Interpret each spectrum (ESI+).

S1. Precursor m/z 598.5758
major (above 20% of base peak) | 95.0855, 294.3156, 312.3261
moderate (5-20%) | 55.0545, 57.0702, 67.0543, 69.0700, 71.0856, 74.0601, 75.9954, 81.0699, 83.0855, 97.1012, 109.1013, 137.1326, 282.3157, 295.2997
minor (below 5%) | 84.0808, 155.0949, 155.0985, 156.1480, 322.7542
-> The ion is C37H76NO4+.
Peak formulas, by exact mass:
- 312.3261 C20H42NO+
- 295.2997 C20H39O+
- 294.3156 C20H40N+
- 282.3157 C19H40N+
- 137.1326 C10H17+
- 109.1013 C8H13+
- 97.1012 C7H13+
- 95.0855 C7H11+
- 84.0808 C5H10N+
- 83.0855 C6H11+
- 81.0699 C6H9+
- 74.0601 C3H8NO+
- 71.0856 C5H11+
- 69.0700 C5H9+
- 67.0543 C5H7+
- 57.0702 C4H9+
- 55.0545 C4H7+

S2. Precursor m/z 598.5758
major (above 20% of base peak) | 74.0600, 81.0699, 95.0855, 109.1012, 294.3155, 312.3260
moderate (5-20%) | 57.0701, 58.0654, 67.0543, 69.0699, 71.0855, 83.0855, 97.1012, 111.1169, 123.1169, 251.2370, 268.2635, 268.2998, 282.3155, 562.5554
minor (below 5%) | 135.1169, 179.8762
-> The ion is C37H76NO4+.
Peak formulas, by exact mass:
- 562.5554 C37H72NO2+ (loss of 2 H2O)
- 312.3260 C20H42NO+
- 294.3155 C20H40N+
- 282.3155 C19H40N+
- 268.2998 C18H38N+
- 268.2635 C17H34NO+
- 251.2370 C17H31O+
- 135.1169 C10H15+
- 123.1169 C9H15+
- 111.1169 C8H15+
- 109.1012 C8H13+
- 97.1012 C7H13+
- 95.0855 C7H11+
- 83.0855 C6H11+
- 81.0699 C6H9+
- 74.0600 C3H8NO+
- 71.0855 C5H11+
- 69.0699 C5H9+
- 67.0543 C5H7+
- 58.0654 C3H8N+
- 57.0701 C4H9+

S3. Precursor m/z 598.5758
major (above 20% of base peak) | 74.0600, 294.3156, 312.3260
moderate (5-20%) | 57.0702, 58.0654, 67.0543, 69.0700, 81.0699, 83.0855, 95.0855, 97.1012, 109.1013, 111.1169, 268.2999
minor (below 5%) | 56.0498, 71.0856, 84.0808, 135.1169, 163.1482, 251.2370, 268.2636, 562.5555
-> The ion is C37H76NO4+.
Peak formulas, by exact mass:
- 562.5555 C37H72NO2+ (loss of 2 H2O)
- 312.3260 C20H42NO+
- 294.3156 C20H40N+
- 268.2999 C18H38N+
- 268.2636 C17H34NO+
- 163.1482 C12H19+
- 135.1169 C10H15+
- 111.1169 C8H15+
- 109.1013 C8H13+
- 97.1012 C7H13+
- 95.0855 C7H11+
- 84.0808 C5H10N+
- 83.0855 C6H11+
- 81.0699 C6H9+
- 74.0600 C3H8NO+
- 71.0856 C5H11+
- 69.0700 C5H9+
- 67.0543 C5H7+
- 58.0654 C3H8N+
- 57.0702 C4H9+

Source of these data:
Sample origin: Bacteroides thetaiotaomicron
Sample: method: positive mode, targeted PRM; strain: VPI-5482; genotype: wild type
Dataset: Labeled B. thetaiotaomicron sphingolipids and host systems
